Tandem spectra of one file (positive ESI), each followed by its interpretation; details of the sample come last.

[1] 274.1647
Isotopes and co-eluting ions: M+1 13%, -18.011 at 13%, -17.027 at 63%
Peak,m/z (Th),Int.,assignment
1,77.8939,35,
2,111.0805,45,C7H11O+
3,113.0588,63,C6H9O2+
4,123.0803,36,C8H11O+
5,193.1234,68,
6,211.1330,90,C12H19O3+ loss of CH5NO2
7,221.1180,71,
8,239.1277,100,C13H19O4+ loss of H2O + NH3
9,255.2872,51,
10,259.9286,29,
C13H24NO5+; most likely C13H20O5 as [M+NH4]+. No structure assigned. Retention 152 s. Energy setting: 30.

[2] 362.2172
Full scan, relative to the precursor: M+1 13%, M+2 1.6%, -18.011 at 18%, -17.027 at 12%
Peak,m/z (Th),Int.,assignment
1,65.0677,27,
2,88.1116,31,
3,97.0645,90,C6H9O+
4,99.0437,100,C5H7O2+
5,101.0601,56,C5H9O2+
6,113.0594,53,C6H9O2+
7,114.9654,32,
Composition C17H32NO7+; not identified further. Retention 153 s. Energy setting: 30.

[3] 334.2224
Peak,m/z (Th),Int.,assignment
1,57.0333,32,C3H5O+
2,69.0698,25,C5H9+
3,97.0646,100,C6H9O+
4,99.0445,41,C5H7O2+
5,101.0594,54,C5H9O2+
6,111.0807,34,C7H11O+
7,113.0595,57,C6H9O2+
8,115.0751,49,C6H11O2+
9,131.0699,31,C6H11O3+
10,169.0873,29,C12H11N+•
Composition C16H32NO6+; not identified further. Retention 154 s. Energy setting: 30.

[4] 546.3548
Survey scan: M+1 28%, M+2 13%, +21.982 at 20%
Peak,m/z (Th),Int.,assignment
1,88.1120,3,
2,119.0852,2,
3,133.0861,3,
4,184.0731,100,C5H15NO4P+
Composition C28H53NO7P+; not identified further. Retention 154 s. Energy setting: 30.

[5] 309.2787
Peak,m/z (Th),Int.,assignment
1,123.0798,100,C8H11O+
2,123.1172,66,C9H15+
3,137.1325,78,C10H17+
4,153.0911,65,C9H13O2+
Composition C20H37O2+; not identified further. Retention 154 s. Energy setting: 30.

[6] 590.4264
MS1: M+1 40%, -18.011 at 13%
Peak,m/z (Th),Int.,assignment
1,88.1123,29,
2,89.0597,100,
3,129.8939,23,
4,133.0862,69,
5,144.8427,26,
6,165.0912,32,C10H13O2+
7,227.1056,24,C15H15O2+
8,247.2062,33,
9,291.2301,37,
10,329.6569,26,
Composition C31H60NO9+; not identified further. Likely class: Phenol ethers. Retention 154 s. Energy setting: 30.

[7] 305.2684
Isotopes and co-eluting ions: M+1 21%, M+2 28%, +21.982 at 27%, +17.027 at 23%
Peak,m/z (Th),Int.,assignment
1,57.0698,82,C4H9+
2,59.0491,12,C3H7O+
3,71.0854,99,C5H11+
4,83.0854,25,C6H11+
5,85.1010,100,C6H13+
6,89.0595,21,
7,97.0644,10,C6H9O+
8,107.0700,14,C4H11O3+
9,113.0596,13,C6H9O2+
10,123.0801,9,C8H11O+
C17H37O4+; most likely C17H36O4 as [M+H]+. No structure assigned. Likely class: Organooxygen compounds. Retention 155 s. Energy setting: 30.
Possible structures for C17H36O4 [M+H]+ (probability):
- 2-[2-(2-undecoxyethoxy)ethoxy]ethanol, CCCCCCCCCCCOCCOCCOCCO (17%)
- 2-[2-[2-(8-methyldecoxy)ethoxy]ethoxy]ethanol, CCC(C)CCCCCCCOCCOCCOCCO (13%)
- something else (70%)

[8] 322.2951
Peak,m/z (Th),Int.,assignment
1,57.0699,45,C4H9+
2,71.0854,67,C5H11+
3,85.1011,100,C6H13+
4,308.0557,28,
5,309.0789,35,
Composition C17H40NO4+; not identified further. Another ion of the same compound would help confirm this. Retention 155 s. Energy setting: 30.

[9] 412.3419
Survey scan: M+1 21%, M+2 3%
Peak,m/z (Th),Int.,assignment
1,56.9418,10,
2,60.0808,17,C3H10N+
3,69.0217,10,
4,85.0283,100,C4H5O2+
5,86.0319,16,
6,88.1121,17,C5H14N+
7,117.9527,11,
8,137.0961,11,C9H13O+
9,281.2980,10,
10,406.9700,11,
Composition C24H46NO4+; not identified further. Likely class: Fatty Acyls. Retention 156 s. Energy setting: 30.

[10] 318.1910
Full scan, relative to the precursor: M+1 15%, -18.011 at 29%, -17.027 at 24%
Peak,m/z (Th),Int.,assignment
1,95.0852,35,C7H11+
2,97.0646,84,C6H9O+
3,99.0438,100,C5H7O2+
4,101.0597,57,C5H9O2+
5,113.0594,87,C6H9O2+
6,115.0754,40,C6H11O2+
7,123.0802,57,C8H11O+
8,183.1800,29,
Ion formula probably C15H28NO6+. Retention 156 s. Energy setting: 30.

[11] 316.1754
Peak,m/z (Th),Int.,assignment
1,53.9972,63,C2NO+
2,102.0913,93,C5H12NO+
3,111.0440,100,C6H7O2+
4,123.1169,77,C9H15+
Composition C15H26NO6+; not identified further. Retention 157 s. Energy setting: 30.

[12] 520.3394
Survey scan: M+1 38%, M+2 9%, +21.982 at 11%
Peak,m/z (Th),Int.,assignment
1,86.0963,5,C5H12N+
2,88.1119,4,
3,97.0645,2,
4,104.1068,65,C5H14NO+
5,113.0595,2,
6,123.1165,3,
7,184.0732,100,C5H15NO4P+
8,216.1228,4,C10H18NO4+
9,502.3286,8,C26H49NO6P+ loss of H2O
10,520.3392,21,C26H51NO7P+ (precursor)
LPC 18:2, C26H50NO7P, [M+H]+; lysophosphatidylcholine by its class-specific fragments. Double-bond position and branching are not determined. Retention 158 s. Energy setting: 30.

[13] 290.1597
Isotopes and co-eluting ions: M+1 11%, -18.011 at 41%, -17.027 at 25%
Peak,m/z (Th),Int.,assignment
1,96.0851,15,
2,101.0594,14,C5H9O2+
3,127.0753,20,C7H11O2+
4,169.0856,100,C9H13O3+
5,179.8217,16,
Composition C13H24NO6+; not identified further. Retention 158 s. Energy setting: 30.
Possible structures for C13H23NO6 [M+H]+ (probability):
- diethyl 2-[(2S)-4-methyl-1-nitropentan-2-yl]propanedioate, CCOC(=O)C(C(=O)OCC)C(CC(C)C)C[N+](=O)[O-] (26%)
- something else (74%)

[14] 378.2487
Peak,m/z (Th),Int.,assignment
1,57.0336,57,C3H5O+
2,71.0491,33,C4H7O+
3,88.1119,53,
4,97.0649,100,C6H9O+
5,99.0439,78,C5H7O2+
6,101.0594,54,C5H9O2+
7,111.0802,38,C7H11O+
8,113.0599,64,C6H9O2+
9,123.0802,64,C8H11O+
10,131.0703,47,C6H11O3+
Composition C18H36NO7+; not identified further. Retention 159 s. Energy setting: 30.

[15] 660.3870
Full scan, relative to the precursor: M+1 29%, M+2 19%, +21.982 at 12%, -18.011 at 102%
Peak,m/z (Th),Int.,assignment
1,86.0966,4,C5H12N+
2,124.9997,5,C2H6O4P+
3,133.0857,3,
4,184.0731,100,C5H15NO4P+
5,185.0772,4,
6,381.2255,3,
7,466.9161,4,
8,648.4089,3,
Composition C33H59NO10P+; not identified further. Retention 159 s. Energy setting: 30.

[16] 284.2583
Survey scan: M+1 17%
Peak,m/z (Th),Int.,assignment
1,62.0600,100,C2H8NO+
2,69.0698,4,
3,83.0855,4,
4,109.1010,3,
5,121.1010,4,C9H13+
6,135.1164,4,
7,205.1948,4,C15H25+ loss of C2H9NO2
8,266.2480,4,
9,267.2314,11,C17H31O2+ loss of NH3
10,284.2584,38,C17H34NO2+ (precursor)
[M+H]+ of NAE 15:1, C17H33NO2 (rule-based lipid annotation). Retention 159 s. Energy setting: 30.

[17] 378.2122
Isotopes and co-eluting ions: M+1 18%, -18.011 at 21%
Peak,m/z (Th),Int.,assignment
1,57.0336,65,C3H5O+
2,71.0489,39,C4H7O+
3,87.0438,37,C4H7O2+
4,97.0647,100,C6H9O+
5,99.0438,89,C5H7O2+
6,101.0598,34,C5H9O2+
7,111.0804,37,C7H11O+
8,113.0594,36,C6H9O2+
9,115.0748,47,C6H11O2+
10,141.0910,42,C8H13O2+
C17H32NO8+; most likely C17H28O8 as [M+NH4]+. No structure assigned. Retention 159 s. Energy setting: 30.
Possible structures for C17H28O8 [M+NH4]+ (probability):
- C(OCC(COCC1CO1)(COCC1CO1)COCC1CO1)C1CO1 (28%)
- CCC(=O)OCC(COC(=O)CC)(COC(=O)CC)COC(=O)CC (5%)
- something else (67%)

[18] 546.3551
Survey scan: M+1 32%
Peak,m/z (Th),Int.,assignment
1,86.0963,3,
2,89.0595,2,
3,119.0852,3,
4,184.0731,100,C5H15NO4P+
Composition C28H53NO7P+; not identified further. Likely class: Glycerophospholipids. Retention 159 s. Energy setting: 30.

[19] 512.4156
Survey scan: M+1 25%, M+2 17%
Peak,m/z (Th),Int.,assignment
1,57.0699,41,C4H9+
2,63.0338,17,
3,71.0851,24,C5H11+
4,85.1009,45,C6H13+
5,88.1123,27,
6,89.0532,25,
7,89.0595,100,C4H9O2+
8,104.0462,18,
9,133.0859,89,C6H13O3+
Composition C26H58NO8+; not identified further. Likely class: Organooxygen compounds. Retention 160 s. Energy setting: 30.

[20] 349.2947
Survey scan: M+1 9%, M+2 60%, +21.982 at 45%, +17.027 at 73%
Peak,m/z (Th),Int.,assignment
1,57.0697,72,C4H9+
2,71.0856,59,C5H11+
3,85.1014,100,C6H13+
4,89.0595,58,
C19H41O5+; most likely C19H40O5 as [M+H]+. No structure assigned. Retention 160 s. Energy setting: 30.
Possible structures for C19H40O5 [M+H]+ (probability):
- 2-[2-[2-(2-undecoxyethoxy)ethoxy]ethoxy]ethanol, CCCCCCCCCCCOCCOCCOCCOCCO (31%)
- 2-[2-[2-[2-(8-methyldecoxy)ethoxy]ethoxy]ethoxy]ethanol, CCC(C)CCCCCCCOCCOCCOCCOCCO (4%)
- something else (65%)

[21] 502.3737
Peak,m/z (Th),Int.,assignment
1,59.0602,51,
2,88.1117,100,
3,89.0595,88,
4,133.0860,82,
5,165.0913,73,C10H13O2+
6,278.7290,38,
7,298.2021,46,
8,359.2050,40,C18H31O7+
9,395.3037,37,
Composition C27H52NO7+; not identified further. Retention 160 s. Energy setting: 30.

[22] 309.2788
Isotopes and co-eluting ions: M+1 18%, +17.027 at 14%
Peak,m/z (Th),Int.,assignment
1,83.0854,26,C6H11+
2,95.0855,19,C7H11+
3,123.1167,55,C9H15+
4,137.1328,100,C10H17+
5,151.1481,45,C11H19+
6,155.1434,64,C10H19O+
7,185.9563,23,
8,309.2795,42,C20H37O2+ (precursor)
Composition C20H37O2+; not identified further. Retention 161 s. Energy setting: 30.

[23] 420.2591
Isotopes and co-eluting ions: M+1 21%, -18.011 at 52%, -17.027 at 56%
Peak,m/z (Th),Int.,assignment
1,55.0495,79,
2,72.9356,72,
3,88.1121,100,C5H14N+
4,99.0442,89,C5H7O2+
5,123.0810,97,C8H11O+
Composition C20H38NO8+; not identified further. Retention 161 s. Energy setting: 30.

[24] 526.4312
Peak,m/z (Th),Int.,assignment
1,89.0594,100,
2,97.9152,23,
3,102.0909,49,
4,133.0857,86,
5,177.1133,35,
6,202.1074,23,C9H16NO4+
7,303.1922,26,
8,327.2027,31,
Composition C27H60NO8+; not identified further. Likely class: Organooxygen compounds. Retention 162 s. Energy setting: 30.

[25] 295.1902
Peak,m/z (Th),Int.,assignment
1,109.1009,51,C8H13+
2,123.0806,100,C8H11O+
3,229.2905,41,
4,256.2849,42,
Composition C17H27O4+; not identified further. Retention 163 s. Energy setting: 30.

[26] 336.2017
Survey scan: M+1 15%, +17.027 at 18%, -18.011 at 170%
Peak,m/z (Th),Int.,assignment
1,97.0648,100,C6H9O+
2,101.0596,78,C5H9O2+
3,115.0753,41,C6H11O2+
4,151.0968,54,C6H15O4+
5,241.0886,35,
Composition C15H30NO7+; not identified further. Retention 164 s. Energy setting: 30.

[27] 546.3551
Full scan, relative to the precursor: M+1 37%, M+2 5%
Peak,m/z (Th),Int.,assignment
1,86.0961,7,C5H12N+
2,89.0596,2,
3,104.1068,62,C5H14NO+
4,119.0848,4,
5,184.0732,100,C5H15NO4P+
6,528.3439,6,C28H51NO6P+ loss of H2O
7,546.3538,19,C28H53NO7P+ (precursor)
LPC 20:3, C28H52NO7P, [M+H]+; lysophosphatidylcholine by its class-specific fragments. Retention 165 s. Energy setting: 30.

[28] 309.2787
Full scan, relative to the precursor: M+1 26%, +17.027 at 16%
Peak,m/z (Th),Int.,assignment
1,57.0699,40,C4H9+
2,69.0699,50,C5H9+
3,123.0808,43,C8H11O+
4,123.1168,36,C9H15+
5,127.1123,36,C8H15O+
6,137.1325,100,C10H17+
7,138.9062,32,
8,151.1475,33,C11H19+
9,155.1430,62,C10H19O+
10,309.2792,68,C20H37O2+ (precursor)
Composition C20H37O2+; not identified further. Retention 167 s. Energy setting: 30.

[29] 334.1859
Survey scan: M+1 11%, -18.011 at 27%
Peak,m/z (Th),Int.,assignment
1,95.0854,25,C7H11+
2,97.0646,100,C6H9O+
3,99.0439,29,C5H7O2+
4,101.0595,55,C5H9O2+
5,109.0646,29,C7H9O+
6,111.0802,27,C7H11O+
7,113.0595,59,C6H9O2+
8,115.0752,36,C6H11O2+
9,131.0701,31,C6H11O3+
10,169.0857,25,C9H13O3+
C15H28NO7+; most likely C15H24O7 as [M+NH4]+. No structure assigned. Retention 170 s. Energy setting: 30.

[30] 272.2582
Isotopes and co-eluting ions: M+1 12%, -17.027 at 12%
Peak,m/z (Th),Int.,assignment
1,62.0600,100,C2H8NO+
2,111.0442,31,
3,167.1064,42,
4,209.1181,16,
5,253.9702,16,
6,254.2837,19,
7,255.1243,24,
8,255.2331,30,
9,272.2593,43,C16H34NO2+ (precursor)
Level 3: NAE 14:0 | C16H33NO2 | [M+H]+. Retention 170 s. Energy setting: 30.

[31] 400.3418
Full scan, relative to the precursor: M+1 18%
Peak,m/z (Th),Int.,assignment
1,60.0808,14,C3H10N+
2,60.9513,5,
3,85.0281,100,C4H5O2+
4,88.1118,10,C5H14N+
5,181.1637,5,
6,199.0444,7,
7,240.9257,7,
8,341.2690,13,C20H37O4+ loss of C3H9N
9,400.3427,91,C23H46NO4+ (precursor)
Level 3: CAR 16:0 | C23H45NO4 | [M+H]+. Retention 170 s. Energy setting: 30.

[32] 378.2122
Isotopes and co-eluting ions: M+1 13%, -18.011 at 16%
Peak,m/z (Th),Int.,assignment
1,55.0544,40,C4H7+
2,57.0333,44,C3H5O+
3,69.0330,35,C4H5O+
4,71.0489,51,C4H7O+
5,85.0649,37,C5H9O+
6,97.0647,65,C6H9O+
7,99.0440,100,C5H7O2+
8,101.0598,34,C5H9O2+
9,113.0595,48,C6H9O2+
10,115.0750,57,C6H11O2+
Composition C17H32NO8+; not identified further. Retention 172 s. Energy setting: 30.

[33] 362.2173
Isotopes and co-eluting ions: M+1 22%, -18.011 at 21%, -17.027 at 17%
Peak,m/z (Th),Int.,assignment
1,97.0643,73,C6H9O+
2,99.0440,100,C5H7O2+
3,104.9925,36,
4,112.0847,36,
5,113.0601,59,C6H9O2+
6,115.0755,56,C6H11O2+
7,123.0801,42,C8H11O+
8,205.1238,35,
Composition C17H32NO7+; not identified further. Retention 172 s. Energy setting: 30.
Possible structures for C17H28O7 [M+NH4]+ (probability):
- [6-oxo-6-(2-prop-2-enoyloxyethoxy)hexyl] 6-hydroxyhexanoate, C=CC(=O)OCCOC(=O)CCCCCOC(=O)CCCCCO (11%)
- C=CC(=O)OCCCOC(C1COC(C)(C)O1)C1COC(C)(C)O1 (4%)
- something else (85%)

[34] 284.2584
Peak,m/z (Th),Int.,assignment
1,62.0599,100,C2H8NO+
2,109.1010,95,C8H13+
3,114.0237,90,
Composition C17H34NO2+; not identified further. Retention 172 s. Energy setting: 30.

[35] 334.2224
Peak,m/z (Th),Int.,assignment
1,97.0646,100,C6H9O+
2,99.0432,45,C5H7O2+
3,101.0592,73,C5H9O2+
4,104.0295,33,
5,111.0801,33,C7H11O+
6,113.0592,89,C6H9O2+
7,131.0703,71,C6H11O3+
8,141.0918,38,
9,213.9955,43,
Composition C16H32NO6+; not identified further. Retention 172 s. Energy setting: 30.

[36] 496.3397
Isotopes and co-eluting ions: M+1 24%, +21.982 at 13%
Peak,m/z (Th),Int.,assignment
1,52.9325,3,
2,88.1118,6,C5H14N+
3,89.0595,4,
4,104.1067,19,C5H14NO+
5,123.0799,4,
6,133.0863,6,
7,184.0732,100,C5H15NO4P+
8,468.9233,3,
9,478.3286,4,C24H49NO6P+ loss of H2O
10,496.3391,9,C24H51NO7P+ (precursor)
[M+H]+ of LPC 16:0, C24H50NO7P (rule-based lipid annotation). Retention 172 s. Energy setting: 30.

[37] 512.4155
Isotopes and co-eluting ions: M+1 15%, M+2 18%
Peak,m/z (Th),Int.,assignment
1,59.0601,28,
2,88.1121,41,
3,89.0596,100,C4H9O2+
4,133.0859,78,C6H13O3+
5,196.7860,24,
6,227.1294,25,
Composition C26H58NO8+; not identified further. Retention 172 s. Energy setting: 30.

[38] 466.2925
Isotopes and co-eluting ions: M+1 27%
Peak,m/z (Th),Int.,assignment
1,62.0600,5,C2H8NO+
2,81.0697,3,
3,83.0853,3,
4,88.1120,4,
5,95.0854,4,
6,97.0645,4,
7,109.1009,3,
8,294.2793,4,C19H36NO+
9,325.2736,100,C20H37O3+
10,326.2775,7,
LPE 17:1, C22H44NO7P, [M+H]+; lysophosphatidylethanolamine by its class-specific fragments. Retention 173 s. Energy setting: 30.

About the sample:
Instrument: Thermo Orbitrap ID-X Tribrid
Run details: method: positive mode lipidomics, C18; run type: pooled QC; chromatography: Reversed phase; Thermo Accucore Vanquish C18+ UHPLC (100 x 2.1mm, 1.5um); material: Worms
Data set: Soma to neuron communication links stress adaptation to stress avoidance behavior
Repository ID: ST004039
